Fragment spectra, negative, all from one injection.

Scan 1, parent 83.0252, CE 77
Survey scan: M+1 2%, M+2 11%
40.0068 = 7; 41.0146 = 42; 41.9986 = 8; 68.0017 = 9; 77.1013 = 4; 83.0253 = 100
Composition C3H3N2O-; not identified further. Confidence 1.00. Observed at 732 s.
Fragment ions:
  41.9986 CNO- loss of C2H3N
  68.0017 C2N2O-•
  83.0253 precursor

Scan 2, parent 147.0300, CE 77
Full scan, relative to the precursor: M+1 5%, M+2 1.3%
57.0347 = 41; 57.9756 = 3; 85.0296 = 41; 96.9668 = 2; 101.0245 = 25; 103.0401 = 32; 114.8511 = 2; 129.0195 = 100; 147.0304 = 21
Neutral formula C5H8O5 ([M-H]-); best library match 2-Hydroxyglutaric acid, SMILES O=C(O)CCC(O)C(=O)O. The spectrum does not separate it from 3-Hydroxyglutaric acid (O=C(O)CC(O)CC(=O)O). (Hydroxy acids and derivatives). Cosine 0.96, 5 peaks. Observed at 752 s.
Fragment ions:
  57.0347 C3H5O- loss of C2H2O4
  85.0296 C4H5O2- loss of CH2O3
  101.0245 C4H5O3- loss of CH2O2
  103.0401 C4H7O3- loss of CO2
  129.0195 C5H5O4- loss of H2O
  147.0304 precursor

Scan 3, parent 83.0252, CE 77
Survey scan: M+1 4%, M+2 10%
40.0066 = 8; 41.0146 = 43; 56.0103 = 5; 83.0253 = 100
C3H3N2O-; most likely C3H4N2O as [M-H]-. No structure assigned. Confidence 0.97. Observed at 739 s.
Ranked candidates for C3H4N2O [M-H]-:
  N-cyanoacetamide, CC(=O)NC#N: 43%
  not listed: 57%

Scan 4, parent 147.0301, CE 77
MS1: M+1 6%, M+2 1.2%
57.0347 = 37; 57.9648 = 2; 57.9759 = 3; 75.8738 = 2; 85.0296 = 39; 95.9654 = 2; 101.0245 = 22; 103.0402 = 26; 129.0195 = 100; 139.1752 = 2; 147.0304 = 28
2-Hydroxyglutaric acid, C5H8O5, [M-H]-, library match (level 2). SMILES O=C(O)CCC(O)C(=O)O Alternative with the same formula: 3-Hydroxyglutaric acid (O=C(O)CC(O)CC(=O)O). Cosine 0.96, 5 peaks. Observed at 755 s.
Fragment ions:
  57.0347 C3H5O- loss of C2H2O4
  85.0296 C4H5O2- loss of CH2O3
  101.0245 C4H5O3- loss of CH2O2
  103.0402 C4H7O3- loss of CO2
  129.0195 C5H5O4- loss of H2O
  147.0304 precursor

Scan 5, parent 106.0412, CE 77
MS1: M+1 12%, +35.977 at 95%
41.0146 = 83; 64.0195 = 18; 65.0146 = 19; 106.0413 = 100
Composition C5H4N3-; not identified further. Confidence 1.00. Observed at 718 s.
Fragment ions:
  64.0195 C4H2N- loss of CH2N2
  65.0146 C3HN2- loss of C2H3N
  106.0413 precursor

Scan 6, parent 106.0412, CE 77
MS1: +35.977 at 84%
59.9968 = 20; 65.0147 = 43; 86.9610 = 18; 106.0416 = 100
C5H4N3-; most likely C5H5N3 as [M-H]-. No structure assigned. Confidence 0.91. Observed at 749 s.
Fragment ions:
  65.0147 C3HN2- loss of C2H3N
  106.0416 precursor

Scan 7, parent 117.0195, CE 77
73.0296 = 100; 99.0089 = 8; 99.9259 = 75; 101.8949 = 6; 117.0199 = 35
Composition C4H5O4-; not identified further. Confidence 1.00. Observed at 753 s.
Fragment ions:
  73.0296 C3H5O2- loss of CO2
  99.0089 C4H3O3- loss of H2O
  117.0199 precursor

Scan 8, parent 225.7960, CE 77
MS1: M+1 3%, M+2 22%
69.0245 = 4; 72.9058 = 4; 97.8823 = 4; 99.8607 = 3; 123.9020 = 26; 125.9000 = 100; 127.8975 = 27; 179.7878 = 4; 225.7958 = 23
No annotation. Observed at 744 s.

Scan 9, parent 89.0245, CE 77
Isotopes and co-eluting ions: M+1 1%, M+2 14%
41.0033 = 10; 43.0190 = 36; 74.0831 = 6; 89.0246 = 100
Composition C3H5O3-; not identified further. Confidence 1.00. Observed at 750 s.
Fragment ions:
  41.0033 C2HO- loss of CH4O2
  43.0190 C2H3O- loss of CH2O2
  89.0246 precursor

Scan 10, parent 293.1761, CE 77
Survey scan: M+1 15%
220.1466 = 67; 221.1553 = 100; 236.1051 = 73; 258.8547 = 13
C17H25O4-; most likely C17H26O4 as [M-H]-. No structure assigned. Confidence 0.97. Observed at 715 s.
Fragment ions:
  220.1466 C14H20O2-•
  221.1553 C14H21O2- loss of C3H4O2
  236.1051 C13H16O4-•
Ranked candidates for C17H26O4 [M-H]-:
  CC(C)(C)C1=CC(O)(CCC(=O)O)C=C(C(C)(C)C)C1=O: 36%
  CCOC(=O)C1=CC(O)(C(C)(C)C)C(=O)C(C(C)(C)C)=C1: 4%
  (3,5-ditert-butyl-4-hydroxyphenyl) 3-hydroxypropanoate, CC(C)(C)c1cc(OC(=O)CCO)cc(C(C)(C)C)c1O: 4%
  not listed: 56%

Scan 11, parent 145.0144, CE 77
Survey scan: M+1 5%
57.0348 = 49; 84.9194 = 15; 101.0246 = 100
C5H5O5-; most likely C5H6O5 as [M-H]-. No structure assigned. Confidence 0.92. Observed at 727 s.
Fragment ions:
  57.0348 C3H5O- loss of C2O4
  101.0246 C4H5O3- loss of CO2
Ranked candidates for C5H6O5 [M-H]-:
  Alpha-ketoglutaric acid, O=C(O)CCC(=O)C(=O)O: 41%
  Acetonedicarboxylic acid, O=C(O)CC(=O)CC(=O)O: 18%
  carboxy prop-1-enyl carbonate, CC=COC(=O)OC(=O)O: 8%
  not listed: 33%

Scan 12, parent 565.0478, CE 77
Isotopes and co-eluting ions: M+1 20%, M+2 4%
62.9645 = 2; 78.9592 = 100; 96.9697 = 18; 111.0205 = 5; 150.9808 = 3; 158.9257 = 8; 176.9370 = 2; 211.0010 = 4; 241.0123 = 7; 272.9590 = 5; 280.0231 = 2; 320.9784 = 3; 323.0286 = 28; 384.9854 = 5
Neutral formula C15H24N2O17P2 ([M-H]-); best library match Uridine diphosphate glucose, SMILES O=c1ccn(C2OC(COP(=O)(O)OP(=O)(O)OC3OC(CO)C(O)C(O)C3O)C(O)C2O)c(=O)[nH]1. Isomers are not excluded. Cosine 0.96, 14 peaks. Observed at 758 s.
Fragment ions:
  78.9592 O3P-
  96.9697 H2O4P-
  111.0205 C4H3N2O2-
  150.9808 C3H4O5P-
  211.0010 C5H8O7P-
  241.0123 C6H10O8P-
  280.0231 C8H11NO8P-
  320.9784 C6H11O11P2-
  323.0286 C9H12N2O9P-
  384.9854 C9H11N2O11P2- loss of C6H12O6

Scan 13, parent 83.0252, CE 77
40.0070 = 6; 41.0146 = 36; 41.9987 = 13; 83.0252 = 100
C3H3N2O-; most likely C3H4N2O as [M-H]-. No structure assigned. Confidence 0.96. Observed at 720 s.
Fragment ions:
  41.9987 CNO- loss of C2H3N
  83.0252 precursor
Ranked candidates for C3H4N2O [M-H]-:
  N-cyanoacetamide, CC(=O)NC#N: 31%
  not listed: 69%

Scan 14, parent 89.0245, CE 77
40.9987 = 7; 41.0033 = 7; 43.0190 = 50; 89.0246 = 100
Composition C3H5O3-; not identified further. Confidence 1.00. Observed at 720 s.
Fragment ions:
  41.0033 C2HO- loss of CH4O2
  43.0190 C2H3O- loss of CH2O2
  89.0246 precursor

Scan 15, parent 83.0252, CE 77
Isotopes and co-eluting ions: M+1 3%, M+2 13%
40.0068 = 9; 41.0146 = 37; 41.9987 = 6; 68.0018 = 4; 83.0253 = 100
C3H3N2O-; most likely C3H4N2O as [M-H]-. No structure assigned. Confidence 0.98. Observed at 713 s.
Fragment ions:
  41.9987 CNO- loss of C2H3N
  68.0018 C2N2O-•
  83.0253 precursor
Ranked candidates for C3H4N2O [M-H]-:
  N-cyanoacetamide, CC(=O)NC#N: 43%
  not listed: 57%

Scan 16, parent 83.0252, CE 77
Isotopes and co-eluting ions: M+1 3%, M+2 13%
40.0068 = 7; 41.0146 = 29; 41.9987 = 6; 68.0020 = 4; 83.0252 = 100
C3H3N2O-; most likely C3H4N2O as [M-H]-. No structure assigned. Confidence 0.98. Observed at 743 s.
Fragment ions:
  41.9987 CNO- loss of C2H3N
  68.0020 C2N2O-•
  83.0252 precursor
Ranked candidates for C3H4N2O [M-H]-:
  N-cyanoacetamide, CC(=O)NC#N: 43%
  not listed: 57%

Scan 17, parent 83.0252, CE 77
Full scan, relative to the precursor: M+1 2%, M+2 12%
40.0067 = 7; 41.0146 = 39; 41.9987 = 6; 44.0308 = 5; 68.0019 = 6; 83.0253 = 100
C3H3N2O-; most likely C3H4N2O as [M-H]-. No structure assigned. Confidence 0.97. Observed at 750 s.
Fragment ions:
  41.9987 CNO- loss of C2H3N
  68.0019 C2N2O-•
  83.0253 precursor
Ranked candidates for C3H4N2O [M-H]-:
  N-cyanoacetamide, CC(=O)NC#N: 43%
  not listed: 57%

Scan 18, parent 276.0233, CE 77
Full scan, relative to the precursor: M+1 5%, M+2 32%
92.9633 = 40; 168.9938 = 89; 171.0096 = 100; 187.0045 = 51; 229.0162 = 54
No confident match or formula. Observed at 730 s.

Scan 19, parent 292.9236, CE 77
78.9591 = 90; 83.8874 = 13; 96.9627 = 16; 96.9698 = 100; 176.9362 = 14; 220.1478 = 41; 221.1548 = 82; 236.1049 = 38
No confident match or formula. Observed at 748 s.

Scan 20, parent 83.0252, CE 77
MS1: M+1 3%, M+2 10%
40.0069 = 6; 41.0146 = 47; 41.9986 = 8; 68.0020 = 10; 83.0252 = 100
C3H3N2O-; most likely C3H4N2O as [M-H]-. No structure assigned. Confidence 0.98. Observed at 728 s.
Fragment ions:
  41.9986 CNO- loss of C2H3N
  68.0020 C2N2O-•
  83.0252 precursor
Ranked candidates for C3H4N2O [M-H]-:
  N-cyanoacetamide, CC(=O)NC#N: 43%
  not listed: 57%

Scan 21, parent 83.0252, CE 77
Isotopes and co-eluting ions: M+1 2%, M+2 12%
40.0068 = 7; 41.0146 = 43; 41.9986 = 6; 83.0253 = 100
C3H3N2O-; most likely C3H4N2O as [M-H]-. No structure assigned. Confidence 0.98. Observed at 747 s.
Fragment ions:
  41.9986 CNO- loss of C2H3N
  83.0253 precursor
Ranked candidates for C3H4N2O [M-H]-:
  N-cyanoacetamide, CC(=O)NC#N: 32%
  not listed: 68%

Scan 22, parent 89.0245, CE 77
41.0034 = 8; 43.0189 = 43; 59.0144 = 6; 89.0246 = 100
Composition C3H5O3-; not identified further. Confidence 1.00. Observed at 716 s.
Fragment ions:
  41.0034 C2HO- loss of CH4O2
  43.0189 C2H3O- loss of CH2O2
  59.0144 C2H3O2- loss of CH2O
  89.0246 precursor

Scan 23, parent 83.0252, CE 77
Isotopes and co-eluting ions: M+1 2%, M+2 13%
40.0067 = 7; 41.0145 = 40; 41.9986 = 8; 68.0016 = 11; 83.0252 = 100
C3H3N2O-; most likely C3H4N2O as [M-H]-. No structure assigned. Confidence 0.98. Observed at 754 s.
Fragment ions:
  41.9986 CNO- loss of C2H3N
  68.0016 C2N2O-•
  83.0252 precursor
Ranked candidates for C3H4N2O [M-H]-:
  N-cyanoacetamide, CC(=O)NC#N: 43%
  not listed: 57%

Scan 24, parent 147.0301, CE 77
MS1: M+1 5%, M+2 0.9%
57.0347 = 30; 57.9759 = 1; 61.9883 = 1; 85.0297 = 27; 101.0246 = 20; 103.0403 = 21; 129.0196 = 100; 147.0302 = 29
2-Hydroxyglutaric acid, C5H8O5, [M-H]-, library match (level 2). SMILES OC(=O)C(O)CCC(=O)O Alternative with the same formula: 3-Hydroxyglutaric acid (O=C(O)CC(O)CC(=O)O). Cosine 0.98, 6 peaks. Observed at 746 s.
Fragment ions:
  57.0347 C3H5O- loss of C2H2O4
  85.0297 C4H5O2- loss of CH2O3
  101.0246 C4H5O3- loss of CH2O2
  103.0403 C4H7O3- loss of CO2
  129.0196 C5H5O4- loss of H2O
  147.0302 precursor

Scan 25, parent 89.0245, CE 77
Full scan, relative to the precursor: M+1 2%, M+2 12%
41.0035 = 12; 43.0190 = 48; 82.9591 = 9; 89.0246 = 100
Composition C3H5O3-; not identified further. Confidence 1.00. Observed at 746 s.
Fragment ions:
  41.0035 C2HO- loss of CH4O2
  43.0190 C2H3O- loss of CH2O2
  89.0246 precursor

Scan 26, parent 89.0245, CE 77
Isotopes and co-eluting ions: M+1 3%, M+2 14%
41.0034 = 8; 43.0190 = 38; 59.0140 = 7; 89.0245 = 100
Composition C3H5O3-; not identified further. Confidence 1.00. Observed at 713 s.
Fragment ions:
  41.0034 C2HO- loss of CH4O2
  43.0190 C2H3O- loss of CH2O2
  59.0140 C2H3O2- loss of CH2O
  89.0245 precursor

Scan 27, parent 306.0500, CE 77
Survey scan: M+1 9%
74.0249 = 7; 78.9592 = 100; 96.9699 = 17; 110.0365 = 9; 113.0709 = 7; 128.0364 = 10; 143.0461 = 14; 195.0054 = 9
Best structure, with high confidence: 2'-deoxycytidine 5'-monophosphate, Nc1ccn(C2CC(O)C(COP(=O)(O)O)O2)c(=O)n1 (C9H14N3O7P, [M-H]-). Confidence 0.92. Observed at 733 s.
Fragment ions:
  74.0249 C2H4NO2-
  78.9592 O3P- metaphosphate
  96.9699 H2O4P- dihydrogen phosphate
  110.0365 C4H4N3O- from *n1ccc(N)nc1=O
  143.0461 C5H7N2O3- loss of C4H6NO4P
Ranked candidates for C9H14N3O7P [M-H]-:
  2'-deoxycytidine 5'-monophosphate, Nc1ccn(C2CC(O)C(COP(=O)(O)O)O2)c(=O)n1: 92%
  not listed: 8%

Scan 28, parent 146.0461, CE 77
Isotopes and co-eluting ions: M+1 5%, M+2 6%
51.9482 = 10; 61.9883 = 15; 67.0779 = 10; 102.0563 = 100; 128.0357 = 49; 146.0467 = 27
Composition C5H8NO4-; not identified further. Confidence 1.00. Observed at 710 s.
Fragment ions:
  102.0563 C4H8NO2- loss of CO2
  128.0357 C5H6NO3- loss of H2O
  146.0467 precursor

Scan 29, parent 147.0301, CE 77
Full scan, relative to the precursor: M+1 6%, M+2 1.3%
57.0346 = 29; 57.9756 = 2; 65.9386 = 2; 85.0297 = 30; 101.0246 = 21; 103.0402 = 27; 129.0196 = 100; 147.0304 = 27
[M-H]-, C5H8O5, O=C(O)CCC(O)C(=O)O, 2-Hydroxyglutaric acid [level 2] The spectrum does not separate it from 3-Hydroxyglutaric acid (O=C(O)CC(O)CC(=O)O). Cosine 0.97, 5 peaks. Observed at 749 s.
Fragment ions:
  57.0346 C3H5O- loss of C2H2O4
  85.0297 C4H5O2- loss of CH2O3
  101.0246 C4H5O3- loss of CH2O2
  103.0402 C4H7O3- loss of CO2
  129.0196 C5H5O4- loss of H2O
  147.0304 precursor

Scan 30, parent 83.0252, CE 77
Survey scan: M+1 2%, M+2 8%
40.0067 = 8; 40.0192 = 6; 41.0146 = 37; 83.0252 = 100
C3H3N2O-; most likely C3H4N2O as [M-H]-. No structure assigned. Confidence 0.95. Observed at 735 s.
Fragment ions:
  40.0192 C2H2N- loss of HNCO
  83.0252 precursor
Ranked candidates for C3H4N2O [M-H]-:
  N-cyanoacetamide, CC(=O)NC#N: 30%
  not listed: 70%

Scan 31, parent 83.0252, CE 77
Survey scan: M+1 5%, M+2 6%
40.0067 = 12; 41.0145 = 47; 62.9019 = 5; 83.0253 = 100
Composition C3H3N2O-; not identified further. Confidence 1.00. Observed at 758 s.
Ranked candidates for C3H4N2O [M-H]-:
  1,3-Dihydroimidazol-2-one, O=c1[nH]cc[nH]1: 28%
  Cyanoacetamide, N#CCC(N)=O: 6%
  4H-1,3-oxazol-5-imine, N=C1CN=CO1: 6%
  not listed: 60%

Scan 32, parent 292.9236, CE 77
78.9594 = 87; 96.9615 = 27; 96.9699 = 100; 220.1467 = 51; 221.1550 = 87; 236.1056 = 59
Not annotated. Observed at 752 s.

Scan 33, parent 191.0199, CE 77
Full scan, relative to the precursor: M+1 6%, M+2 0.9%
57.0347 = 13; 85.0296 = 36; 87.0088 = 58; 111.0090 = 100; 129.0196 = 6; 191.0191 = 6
[M-H]-, C6H8O7, O=C(O)CC(O)(CC(=O)O)C(=O)O, Citric acid [level 2]. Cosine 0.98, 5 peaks. Observed at 756 s.
Fragment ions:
  57.0347 C3H5O- loss of C3H2O6
  85.0296 C4H5O2- loss of C2H2O5
  87.0088 C3H3O3- loss of C3H4O4
  111.0090 C5H3O3- loss of CH4O4
  129.0196 C5H5O4- loss of CH2O3
  191.0191 precursor

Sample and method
Mass spectrometer: Thermo Orbitrap Exploris 240
Preparation in this study: Cells quenched, chloroform/methanol/water extraction with freeze-thaw, methanol precipitation, HILIC (Z-HILIC) Vanquish UHPLC on Orbitrap Exploris 240, positive and negative ESI, data-dependent MS/MS.
Run type: pooled QC
This injection: material: Bacterial cells
Dataset: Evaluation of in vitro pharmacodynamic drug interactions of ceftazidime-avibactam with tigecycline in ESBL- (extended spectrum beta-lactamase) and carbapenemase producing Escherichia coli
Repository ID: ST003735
